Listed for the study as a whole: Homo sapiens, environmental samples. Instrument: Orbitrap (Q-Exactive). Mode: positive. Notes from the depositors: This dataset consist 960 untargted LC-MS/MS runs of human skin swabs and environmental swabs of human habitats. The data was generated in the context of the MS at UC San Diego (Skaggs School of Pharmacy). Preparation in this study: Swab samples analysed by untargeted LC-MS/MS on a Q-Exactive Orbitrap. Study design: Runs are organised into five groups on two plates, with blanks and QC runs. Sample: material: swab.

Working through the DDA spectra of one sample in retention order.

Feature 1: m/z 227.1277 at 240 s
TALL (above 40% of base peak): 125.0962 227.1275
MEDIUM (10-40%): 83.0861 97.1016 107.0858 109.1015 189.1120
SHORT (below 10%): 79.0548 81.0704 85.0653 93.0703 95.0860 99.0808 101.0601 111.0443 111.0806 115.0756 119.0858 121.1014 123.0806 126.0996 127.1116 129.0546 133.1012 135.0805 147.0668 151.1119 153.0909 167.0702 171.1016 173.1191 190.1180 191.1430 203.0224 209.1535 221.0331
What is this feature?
Ion formula C12H19O4+; adduct and structure open. May be an in-source fragment. Estimated probability 1.00.
Fragment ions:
- m/z 79.0548 C6H7+
- m/z 81.0704 C6H9+
- m/z 83.0861 C6H11+
- m/z 85.0653 C5H9O+
- m/z 93.0703 C7H9+
- m/z 95.0860 C7H11+
- m/z 97.1016 C7H13+
- m/z 99.0808 C6H11O+
- m/z 101.0601 C5H9O2+
- m/z 107.0858 C8H11+
- m/z 109.1015 C8H13+
- m/z 111.0443 C6H7O2+
- m/z 111.0806 C7H11O+
- m/z 115.0756 C6H11O2+
- m/z 119.0858 C9H11+
- m/z 121.1014 C9H13+
- m/z 123.0806 C8H11O+
- m/z 125.0962 C8H13O+
- m/z 127.1116 C8H15O+
- m/z 129.0546 C6H9O3+
- m/z 135.0805 C9H11O+
- m/z 151.1119 C10H15O+
- m/z 153.0909 C9H13O2+
- m/z 167.0702 C9H11O3+
- m/z 171.1016 C9H15O3+
- m/z 189.1120 C9H17O4+
- m/z 227.1275 C12H19O4+ (precursor)

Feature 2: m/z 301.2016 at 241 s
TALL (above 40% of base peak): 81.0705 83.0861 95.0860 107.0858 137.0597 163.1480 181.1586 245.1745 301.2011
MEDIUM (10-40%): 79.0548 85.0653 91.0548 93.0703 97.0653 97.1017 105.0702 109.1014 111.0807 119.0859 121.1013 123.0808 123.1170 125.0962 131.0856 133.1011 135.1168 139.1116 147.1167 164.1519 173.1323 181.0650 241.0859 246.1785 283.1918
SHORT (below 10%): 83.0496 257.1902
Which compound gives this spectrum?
C16H29O5+; most likely C16H28O5 as [M+H]+. No structure assigned. Estimated probability 0.74.
Candidates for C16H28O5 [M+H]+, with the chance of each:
- 13-(oxiran-2-ylmethoxy)-13-oxotridecanoic acid, O=C(O)CCCCCCCCCCCC(=O)OCC1CO1: 0.13
- 3-hydroxy-1,5-dioxacyclooctadecane-6,18-dione, O=C1CCCCCCCCCCCC(=O)OCC(O)CO1: 0.06
- not listed: 0.81
Fragment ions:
- m/z 79.0548 C6H7+
- m/z 81.0705 C6H9+
- m/z 83.0496 C5H7O+
- m/z 83.0861 C6H11+
- m/z 85.0653 C5H9O+
- m/z 91.0548 C7H7+
- m/z 93.0703 C7H9+
- m/z 95.0860 C7H11+
- m/z 97.0653 C6H9O+
- m/z 97.1017 C7H13+
- m/z 105.0702 C8H9+
- m/z 107.0858 C8H11+
- m/z 109.1014 C8H13+
- m/z 111.0807 C7H11O+
- m/z 119.0859 C9H11+
- m/z 121.1013 C9H13+
- m/z 123.0808 C8H11O+
- m/z 123.1170 C9H15+
- m/z 125.0962 C8H13O+
- m/z 131.0856 C10H11+
- m/z 135.1168 C10H15+
- m/z 137.0597 C8H9O2+
- m/z 139.1116 C9H15O+
- m/z 147.1167 C11H15+
- m/z 163.1480 C12H19+
- m/z 173.1323 C13H17+
- m/z 181.1586 C12H21O+
- m/z 245.1745 C13H25O4+
- m/z 283.1918 C16H27O4+
- m/z 301.2011 C16H29O5+ (precursor)

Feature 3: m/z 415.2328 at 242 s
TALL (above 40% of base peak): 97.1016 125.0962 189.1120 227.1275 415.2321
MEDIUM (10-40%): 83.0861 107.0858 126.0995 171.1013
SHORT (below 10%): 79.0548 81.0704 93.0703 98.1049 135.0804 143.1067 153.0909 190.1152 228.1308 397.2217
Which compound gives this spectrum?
Ion formula C21H35O8+; adduct and structure open. Estimated probability 0.94.
Fragment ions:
- m/z 79.0548 C6H7+
- m/z 81.0704 C6H9+
- m/z 83.0861 C6H11+
- m/z 93.0703 C7H9+
- m/z 97.1016 C7H13+
- m/z 107.0858 C8H11+
- m/z 125.0962 C8H13O+
- m/z 135.0804 C9H11O+
- m/z 143.1067 C8H15O2+
- m/z 153.0909 C9H13O2+
- m/z 171.1013 C9H15O3+
- m/z 189.1120 C9H17O4+
- m/z 227.1275 C12H19O4+
- m/z 397.2217 C21H33O7+
- m/z 415.2321 C21H35O8+ (precursor)

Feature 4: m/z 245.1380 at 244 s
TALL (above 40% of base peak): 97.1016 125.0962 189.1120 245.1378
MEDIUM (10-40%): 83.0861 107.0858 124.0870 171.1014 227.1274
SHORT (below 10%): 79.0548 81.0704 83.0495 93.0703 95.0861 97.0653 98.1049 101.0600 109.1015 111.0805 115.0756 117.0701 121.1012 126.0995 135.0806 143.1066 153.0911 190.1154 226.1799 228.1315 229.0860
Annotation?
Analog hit: Diethyl 2-methyl-3-oxosuccinate | CCOC(=O)C(=O)C(C)C(=O)OCC | [M+H]+ | delta +42.0470 | +C3H6. Formula C12H20O5, [M+H]+. The formula is firmer than the structure.
Fragment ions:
- m/z 79.0548 C6H7+
- m/z 81.0704 C6H9+
- m/z 83.0861 C6H11+
- m/z 93.0703 C7H9+
- m/z 97.1016 C7H13+
- m/z 107.0858 C8H11+
- m/z 109.1015 C8H13+
- m/z 111.0805 C7H11O+
- m/z 121.1012 C9H13+
- m/z 125.0962 C8H13O+
- m/z 135.0806 C9H11O+
- m/z 153.0911 C9H13O2+
- m/z 171.1014 C9H15O3+
- m/z 189.1120 C9H17O4+
- m/z 245.1378 C12H21O5+ (precursor)

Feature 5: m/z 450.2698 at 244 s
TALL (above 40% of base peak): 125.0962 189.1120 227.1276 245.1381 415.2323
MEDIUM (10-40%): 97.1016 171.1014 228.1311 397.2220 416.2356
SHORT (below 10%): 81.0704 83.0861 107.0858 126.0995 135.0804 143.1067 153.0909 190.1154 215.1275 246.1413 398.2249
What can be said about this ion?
Tentative composition C21H40NO9+.
Fragment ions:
- m/z 83.0861 C6H11+
- m/z 97.1016 C7H13+
- m/z 107.0858 C8H11+
- m/z 125.0962 C8H13O+
- m/z 135.0804 C9H11O+
- m/z 153.0909 C9H13O2+
- m/z 171.1014 C9H15O3+
- m/z 189.1120 C9H17O4+
- m/z 227.1276 C12H19O4+
- m/z 245.1381 C12H21O5+
- m/z 397.2220 C21H33O7+
- m/z 415.2323 C21H35O8+

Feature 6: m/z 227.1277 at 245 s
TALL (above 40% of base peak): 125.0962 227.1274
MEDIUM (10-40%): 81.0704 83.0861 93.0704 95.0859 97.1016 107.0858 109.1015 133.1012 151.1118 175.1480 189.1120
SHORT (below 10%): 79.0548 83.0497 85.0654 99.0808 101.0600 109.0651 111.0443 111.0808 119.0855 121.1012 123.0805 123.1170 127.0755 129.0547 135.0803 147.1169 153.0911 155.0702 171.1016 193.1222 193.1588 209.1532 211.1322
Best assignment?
Ion formula C12H19O4+; adduct and structure open. May be an in-source fragment. Estimated probability 0.99.
Fragment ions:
- m/z 79.0548 C6H7+
- m/z 81.0704 C6H9+
- m/z 83.0497 C5H7O+
- m/z 83.0861 C6H11+
- m/z 85.0654 C5H9O+
- m/z 93.0704 C7H9+
- m/z 95.0859 C7H11+
- m/z 97.1016 C7H13+
- m/z 99.0808 C6H11O+
- m/z 101.0600 C5H9O2+
- m/z 107.0858 C8H11+
- m/z 109.0651 C7H9O+
- m/z 109.1015 C8H13+
- m/z 111.0443 C6H7O2+
- m/z 111.0808 C7H11O+
- m/z 119.0855 C9H11+
- m/z 121.1012 C9H13+
- m/z 123.0805 C8H11O+
- m/z 123.1170 C9H15+
- m/z 125.0962 C8H13O+
- m/z 127.0755 C7H11O2+
- m/z 129.0547 C6H9O3+
- m/z 135.0803 C9H11O+
- m/z 147.1169 C11H15+
- m/z 151.1118 C10H15O+
- m/z 153.0911 C9H13O2+
- m/z 155.0702 C8H11O3+
- m/z 171.1016 C9H15O3+
- m/z 189.1120 C9H17O4+
- m/z 227.1274 C12H19O4+ (precursor)

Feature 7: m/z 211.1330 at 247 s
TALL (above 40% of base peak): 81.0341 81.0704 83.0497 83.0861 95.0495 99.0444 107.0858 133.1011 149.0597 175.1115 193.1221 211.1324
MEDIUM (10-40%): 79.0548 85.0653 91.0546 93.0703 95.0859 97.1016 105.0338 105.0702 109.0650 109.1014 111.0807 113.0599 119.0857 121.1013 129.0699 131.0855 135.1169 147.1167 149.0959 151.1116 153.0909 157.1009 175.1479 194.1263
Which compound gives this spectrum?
Ion formula C12H19O3+; adduct and structure open. Estimated probability 1.00.
Fragment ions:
- m/z 79.0548 C6H7+
- m/z 81.0341 C5H5O+
- m/z 81.0704 C6H9+
- m/z 83.0497 C5H7O+
- m/z 83.0861 C6H11+
- m/z 85.0653 C5H9O+
- m/z 91.0546 C7H7+
- m/z 93.0703 C7H9+
- m/z 95.0495 C6H7O+
- m/z 95.0859 C7H11+
- m/z 97.1016 C7H13+
- m/z 99.0444 C5H7O2+
- m/z 105.0338 C7H5O+
- m/z 105.0702 C8H9+
- m/z 107.0858 C8H11+
- m/z 109.0650 C7H9O+
- m/z 109.1014 C8H13+
- m/z 111.0807 C7H11O+
- m/z 113.0599 C6H9O2+
- m/z 119.0857 C9H11+
- m/z 121.1013 C9H13+
- m/z 129.0699 C10H9+
- m/z 131.0855 C10H11+
- m/z 135.1169 C10H15+
- m/z 147.1167 C11H15+
- m/z 149.0597 C9H9O2+
- m/z 149.0959 C10H13O+
- m/z 151.1116 C10H15O+
- m/z 153.0909 C9H13O2+
- m/z 157.1009 C12H13+
- m/z 175.1115 C12H15O+
- m/z 193.1221 C12H17O2+
- m/z 211.1324 C12H19O3+ (precursor)

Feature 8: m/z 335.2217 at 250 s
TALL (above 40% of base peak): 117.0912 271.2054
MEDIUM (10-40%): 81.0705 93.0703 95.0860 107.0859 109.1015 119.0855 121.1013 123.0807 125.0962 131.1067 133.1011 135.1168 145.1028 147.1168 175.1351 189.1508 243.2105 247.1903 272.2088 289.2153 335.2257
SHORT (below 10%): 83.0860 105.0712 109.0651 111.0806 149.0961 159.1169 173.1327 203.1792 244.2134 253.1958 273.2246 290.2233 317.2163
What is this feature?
C20H31O4+; most likely C20H30O4 as [M+H]+. No structure assigned. Estimated probability 0.94.
Fragment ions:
- m/z 81.0705 C6H9+
- m/z 83.0860 C6H11+
- m/z 93.0703 C7H9+
- m/z 95.0860 C7H11+
- m/z 107.0859 C8H11+
- m/z 109.0651 C7H9O+
- m/z 109.1015 C8H13+
- m/z 111.0806 C7H11O+
- m/z 117.0912 C6H13O2+
- m/z 119.0855 C9H11+
- m/z 121.1013 C9H13+
- m/z 123.0807 C8H11O+
- m/z 125.0962 C8H13O+
- m/z 131.1067 C7H15O2+
- m/z 135.1168 C10H15+
- m/z 147.1168 C11H15+
- m/z 149.0961 C10H13O+
- m/z 159.1169 C12H15+
- m/z 173.1327 C13H17+
- m/z 203.1792 C15H23+
- m/z 243.2105 C18H27+
- m/z 247.1903 C13H27O4+
- m/z 253.1958 C19H25+
- m/z 271.2054 C19H27O+
- m/z 335.2257 C20H31O4+ (precursor)
